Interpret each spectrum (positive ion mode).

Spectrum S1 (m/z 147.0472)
86.990 | 100 = C3H3OS+ (C3H8O lost)
58.996 | 90 = C2H3S+ (C4H8O2 lost)
105.001 | 60 = C3H5O2S+ (C3H6 lost)
147.048 | 26 = precursor
130.050 | 6
128.951 | 6
84.045 | 5
75.007 | 4
129.018 | 3
Assignment: Likely formula C6H10O2S ([M+H]+, ion C6H11O2S+). Elutes at 56 s.
Possible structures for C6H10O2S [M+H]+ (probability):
3-propan-2-ylsulfanylprop-2-enoic acid, CC(C)SC=CC(=O)O (0.18)
3-propylsulfanylprop-2-enoic acid, CCCSC=CC(=O)O (0.06)
none of these (0.76)

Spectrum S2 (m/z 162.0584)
145.032 | 100 = C6H9O2S+ (NH3 lost)
58.066 | 61 = C3H8N+
73.011 | 56 = C3H5S+ (C3H7NO2 lost)
99.026 | 24 = C5H7S+ (CH5NO2 lost)
116.053 | 22 = C5H10NS+ (CH2O2 lost)
55.018 | 21 = C3H3O+
162.059 | 16 = precursor
58.996 | 14 = C2H3S+
105.001 | 12 = C3H5O2S+ (C3H7N lost)
86.990 | 11 = C3H3OS+ (C3H9NO lost)
76.022 | 8 = C2H6NS+ (C4H6O2 lost)
Assignment: Ion formula C6H12NO2S+; adduct and structure open. Class: Carboxylic acids and derivatives. Elutes at 57 s.

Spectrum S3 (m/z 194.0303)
104.983 | 100 = C3H5S2+ (C3H7NO2 lost)
120.012 | 28 = C3H6NO2S+ (C3H6S lost)
58.066 | 14 = C3H8N+
61.011 | 10 = C2H5S+
74.006 | 9 = C2H4NS+
194.031 | 6 = precursor
73.029 | 5 = C3H5O2+
58.996 | 3
84.081 | 3
Assignment: Likely formula C6H11NO2S2 ([M+H]+, ion C6H12NO2S2+). Class: Carboxylic acids and derivatives. Elutes at 90 s.
Possible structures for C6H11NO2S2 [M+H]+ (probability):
2-amino-3-[(1E)-prop-1-en-1-yldisulfanyl]propanoic acid, CC=CSSCC(N)C(=O)O (0.20)
CC1(C)NC(C(=O)O)CSS1 (in silico) (0.11)
CC1CSSCC(C(=O)O)N1 (in silico) (0.03)
none of these (0.66)

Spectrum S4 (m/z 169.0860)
111.044 | 100 = C6H7O2+ (C3H6O lost)
169.087 | 70 = precursor
127.076 | 59 = C7H11O2+ (C2H2O lost)
109.065 | 56 = C7H9O+ (C2H4O2 lost)
123.081 | 55 = C8H11O+ (CH2O2 lost)
151.076 | 24 = C9H11O2+ (H2O lost)
69.034 | 17 = C4H5O+
99.081 | 16 = C6H11O+ (C3H2O2 lost)
81.070 | 10 = C6H9+ (C3H4O3 lost)
85.065 | 10 = C5H9O+ (C4H4O2 lost)
141.091 | 9 = C8H13O2+ (CO lost)
128.020 | 8
95.086 | 4 = C7H11+ (C2H2O3 lost)
124.112 | 3
125.108 | 3
Assignment: Ion formula C9H13O3+; adduct and structure open. Elutes at 204 s.
Possible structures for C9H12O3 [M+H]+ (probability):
3-methyl-2-(3-oxobutyl)-2H-furan-5-one, CC(=O)CCC1OC(=O)C=C1C (0.18)
Epoxyoxophorone, CC1(C)CC(=O)C2OC2(C)C1=O (0.04)
2-(3-oxobutyl)cyclopentane-1,3-dione, CC(=O)CCC1C(=O)CCC1=O (0.03)
CC(=O)CCC1=C(C)COC1=O (in silico) (0.03)
none of these (0.72)

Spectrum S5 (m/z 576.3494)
251.151 | 100 = C12H19N4O2+
223.156 | 96 = C11H19N4O+
110.071 | 88 = C5H8N3+
183.149 | 86 = C10H19N2O+
211.144 | 72 = C11H19N2O2+
70.065 | 60 = C4H8N+
116.071 | 43 = C5H10NO2+
326.208 | 37
178.134 | 25 = C10H16N3+
229.155 | 14 = C11H21N2O3+
86.096 | 12 = C5H12N+
329.975 | 7
106.146 | 7
528.278 | 7
439.780 | 7
81.949 | 7
455.057 | 7
132.106 | 6
120.120 | 6
Assignment: Likely formula C28H45N7O6 ([M+H]+, ion C28H46N7O6+). Class: Polypeptides. Elutes at 247 s.
Possible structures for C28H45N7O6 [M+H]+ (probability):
CC(C)CC(NC(=O)C1CCCN1C(=O)C(CC(C)C)NC(=O)C(N)Cc1cnc[nH]1)C(=O)N1CCCC1C(=O)O (0.30)
CC(C)CC(N)C(=O)NC(Cc1cnc[nH]1)C(=O)N1CCCC1C(=O)NC(CC(C)C)C(=O)N1CCCC1C(=O)O (in silico) (0.04)
none of these (0.66)

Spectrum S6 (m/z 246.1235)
246.124 | 100 = precursor
202.134 | 25 = C12H16N3+ (CO2 lost)
122.097 | 11 = C8H12N+
187.110 | 8 = C11H13N3+•
176.972 | 6
108.081 | 6 = C7H10N+
81.045 | 4 = C4H5N2+
95.061 | 3 = C5H7N2+
128.951 | 2
229.105 | 2
194.983 | 2
158.096 | 1 = C11H12N+ (C2H4N2O2 lost)
204.929 | 1
104.899 | 1
189.080 | 1
204.967 | 1
Assignment: Best ion formula, uncertain: C13H16N3O2+. Elutes at 250 s.

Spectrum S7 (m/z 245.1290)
228.102 | 100 = C14H14NO2+ (NH3 lost)
182.097 | 66 = C13H12N+ (CH5NO2 lost)
172.112 | 23 = C12H14N+ (C2H3NO2 lost)
168.081 | 16 = C12H10N+ (C2H7NO2 lost)
188.071 | 14 = C11H10NO2+ (C3H7N lost)
245.129 | 13 = precursor
210.092 | 10 = C14H12NO+ (H2O + NH3 lost)
146.060 | 6 = C9H8NO+ (C5H9NO lost)
130.065 | 6 = C9H8N+
86.097 | 4 = C5H12N+
167.073 | 4
132.102 | 4
184.112 | 3
Assignment: Ion formula C14H17N2O2+; adduct and structure open. Elutes at 257 s.

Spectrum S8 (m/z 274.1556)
230.166 | 100 = C14H20N3+ (CO2 lost)
148.112 | 24 = C10H14N+
95.061 | 24 = C5H7N2+
274.155 | 22 = precursor
136.112 | 20 = C9H14N+
256.145 | 10 = C15H18N3O+ (H2O lost)
178.050 | 9
150.055 | 8 = C8H8NO2+
175.100 | 4
209.952 | 4
95.073 | 3
Assignment: Likely formula C15H19N3O2 ([M+H]+, ion C15H20N3O2+). Elutes at 269 s.

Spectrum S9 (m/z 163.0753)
131.049 | 100 = C9H7O+ (CH4O lost)
103.054 | 32 = C8H7+ (C2H4O2 lost)
163.076 | 10 = precursor
73.065 | 6
Assignment: Likely formula C10H10O2 ([M+H]+, ion C10H11O2+). Elutes at 273 s.
Possible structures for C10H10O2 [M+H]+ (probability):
Methylcinnamate, COC(=O)C=Cc1ccccc1 (0.30)
methyl tetracyclo[3.3.0.02,4.03,6]oct-7-ene-4-carboxylate, COC(=O)C12C3C4C=CC3C1C42 (0.04)
none of these (0.66)

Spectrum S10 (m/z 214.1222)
120.081 | 100 = C8H10N+ (C6H6O lost)
121.065 | 82 = C8H9O+ (C6H7N lost)
214.123 | 29 = precursor
107.049 | 8 = C7H7O+
149.940 | 8
131.930 | 7
106.065 | 5 = C7H8N+
93.070 | 4 = C7H9+
103.054 | 3
Assignment: Ion formula C14H16NO+; adduct and structure open. Class: Stilbenes. Elutes at 278 s.

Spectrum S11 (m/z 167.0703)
167.070 | 100 = precursor
125.060 | 24 = C7H9O2+ (C2H2O lost)
84.960 | 13
109.065 | 4 = C7H9O+ (C2H2O2 lost)
107.086 | 4
121.101 | 3
149.045 | 3
110.036 | 3 = C6H6O2+•
102.970 | 2
149.096 | 2
93.070 | 2 = C7H9+ (C2H2O3 lost)
125.964 | 2
121.084 | 1
125.096 | 1
111.044 | 1 = C6H7O2+ (C3H4O lost)
107.049 | 1 = C7H7O+ (C2H4O2 lost)
143.997 | 1
143.967 | 1
81.070 | 1
102.948 | 1
139.112 | 1
149.133 | 1
139.123 | 1
Assignment: Likely formula C9H10O3 ([M+H]+, ion C9H11O3+). Elutes at 293 s.
Possible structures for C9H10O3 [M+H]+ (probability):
Acetovanillone, COc1cc(C(C)=O)ccc1O (0.39)
COc1ccc(C(C)=O)cc1O (0.13)
Paeonol, COc1ccc(C(C)=O)c(O)c1 (0.04)
2-Methoxyphenyl acetate, COc1ccccc1OC(C)=O (0.04)
none of these (0.40)

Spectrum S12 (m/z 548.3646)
89.060 | 100 = C4H9O2+
133.086 | 62 = C6H13O3+
177.112 | 21 = C8H17O4+
87.044 | 11 = C4H7O2+
503.311 | 6
70.066 | 5
131.070 | 3
Assignment: Likely formula C24H50O12 ([M+NH4]+, ion C24H54NO12+). Class: Organooxygen compounds. Elutes at 295 s.
Possible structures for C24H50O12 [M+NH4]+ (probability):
CCOCCOCCOCCOCCOCCOCCOCCOCCOCCOCCOCCO (in silico) (0.13)
none of these (0.87)

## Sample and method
MS platform: Q Exactive
Study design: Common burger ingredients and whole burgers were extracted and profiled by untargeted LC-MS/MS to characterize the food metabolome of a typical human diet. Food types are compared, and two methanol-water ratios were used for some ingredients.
Run details: method: reverse phase C18, positive ESI, Q Exactive; extract: methanol-water 1:1; material: Onions
Dataset: Burger ingredients common human diet
